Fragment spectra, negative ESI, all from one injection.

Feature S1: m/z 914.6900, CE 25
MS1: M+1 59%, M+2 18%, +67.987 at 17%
# s (> 50 %)
281.250 [C18H33O2-]
# m (15–50 %)
253.218 [C16H29O2-] 365.344 [C24H45O2-] 854.667 [C49H93NO8P- (loss of C2H4O2)]
# w (≤ 15 %)
112.985 168.043 224.070 255.234 279.235 [C18H31O2-] 283.267 309.282 335.298 337.314 363.329 [C24H43O2-] 367.359 391.362 393.378 590.423
Call: [M+HCOO]- of PC 18:1_24:1, C50H96NO8P (rule-based lipid annotation). RT 839 s.

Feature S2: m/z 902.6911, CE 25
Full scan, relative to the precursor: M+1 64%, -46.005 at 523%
# s (> 50 %)
269.250 [C17H33O2-]
# m (15–50 %)
365.345 [C24H45O2-] 842.666 [C48H93NO8P- (loss of C2H4O2)]
# w (≤ 15 %)
112.986 116.026 147.073 241.218 [C15H29O2-] 255.233 [C16H31O2-]
Call: Lipid: PC 17:0_24:1 (C49H96NO8P, [M+HCOO]-). RT 840 s.

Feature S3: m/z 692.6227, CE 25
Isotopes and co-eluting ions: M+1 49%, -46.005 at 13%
# s (> 50 %)
646.617 [C42H80NO3- (loss of CH2O2)]
# m (15–50 %)
390.376 [C26H48NO-]
# w (≤ 15 %)
86.948 131.887 140.982 237.223 [C16H29O-] 263.238 327.067 347.331 364.360 [C24H46NO-] 365.346 386.952 406.371 598.601 614.590 [C41H76NO2- (loss of C2H6O3)] 616.607 [C41H78NO2- (loss of C2H4O3)]
Call: The ion is C43H82NO5-. Likely class: Sphingolipids. RT 840 s.

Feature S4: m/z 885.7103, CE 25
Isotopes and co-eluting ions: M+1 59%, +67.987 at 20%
# s (> 50 %)
825.689 [C48H94N2O6P- (loss of C2H4O2)]
# m (15–50 %)
168.043 [C4H11NO4P-]
# w (≤ 15 %)
78.958
Call: Lipid SM 44:2;O2 (C49H97N2O6P, [M+HCOO]-); chains and positions are not fixed. RT 841 s.

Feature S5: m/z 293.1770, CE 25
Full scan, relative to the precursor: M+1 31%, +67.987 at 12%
# s (> 50 %)
221.155 [C14H21O2- (loss of C3H4O2)] 236.106 [C13H16O4-•]
# m (15–50 %)
89.024 [C3H5O3-] 157.011 220.146 293.178 [precursor]
# w (≤ 15 %)
94.055 102.956 121.945 203.173
Call: Likely formula C17H26O4 ([M-H]-, ion C17H25O4-). RT 842 s.

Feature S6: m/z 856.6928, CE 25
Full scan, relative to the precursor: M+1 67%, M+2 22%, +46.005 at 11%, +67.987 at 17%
# s (> 50 %)
89.024 101.024 648.632 [C42H82NO3-] 810.686 [C48H92NO8- (loss of CH2O2)]
# m (15–50 %)
113.024 119.034 179.056 [C6H11O6-]
# w (≤ 15 %)
85.029 131.034 143.035 [C6H7O4-] 161.046 [C6H9O5-] 279.235 [C18H31O2-] 281.248 282.255 367.361 392.392 [C26H50NO-] 420.257 810.852
Call: The ion is C49H94NO10-. RT 845 s.

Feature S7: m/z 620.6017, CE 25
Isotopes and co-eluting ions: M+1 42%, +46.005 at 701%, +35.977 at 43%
# s (> 50 %)
364.360 [C24H46NO-] 620.601 [precursor]
# m (15–50 %)
237.223 [C16H29O-] 263.239 [C18H31O-]
# w (≤ 15 %)
106.864 237.197 266.250 268.267 298.275 [C18H36NO2-] 321.318 [C22H41O-] 338.344 [C22H44NO-] 339.328 [C22H43O2-] 365.305 380.355 [C24H46NO2-] 572.583 588.575 [C39H74NO2- (loss of CH4O)] 590.590 [C39H76NO2- (loss of CH2O)] 602.600
Call: [M-H]- of C40H79NO3. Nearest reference: Cer 40:1;O2; the fit is partial. Sum composition; the individual chains are not resolved. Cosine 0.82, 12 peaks. RT 845 s.

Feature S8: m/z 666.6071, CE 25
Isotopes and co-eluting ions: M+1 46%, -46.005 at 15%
# s (> 50 %)
620.601 [C40H78NO3- (loss of CH2O2)]
# m (15–50 %)
364.360 [C24H46NO-]
# w (≤ 15 %)
237.223 [C16H29O-] 263.239 [C18H31O-] 321.318 338.344 [C22H44NO-] 339.328 [C22H43O2-] 380.355 [C24H46NO2-] 572.578 588.572 590.592
Call: The ion is C41H80NO5-. Likely class: Sphingolipids. RT 845 s.

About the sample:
Sample origin: Homo sapiens
Acquired on: ABI Sciex 6600 TripleTOF
Study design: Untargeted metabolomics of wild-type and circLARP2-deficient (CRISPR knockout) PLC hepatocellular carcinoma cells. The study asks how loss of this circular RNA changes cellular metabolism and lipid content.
Material: Cultured cells
Genotype: circLARP2 knockout
Strain: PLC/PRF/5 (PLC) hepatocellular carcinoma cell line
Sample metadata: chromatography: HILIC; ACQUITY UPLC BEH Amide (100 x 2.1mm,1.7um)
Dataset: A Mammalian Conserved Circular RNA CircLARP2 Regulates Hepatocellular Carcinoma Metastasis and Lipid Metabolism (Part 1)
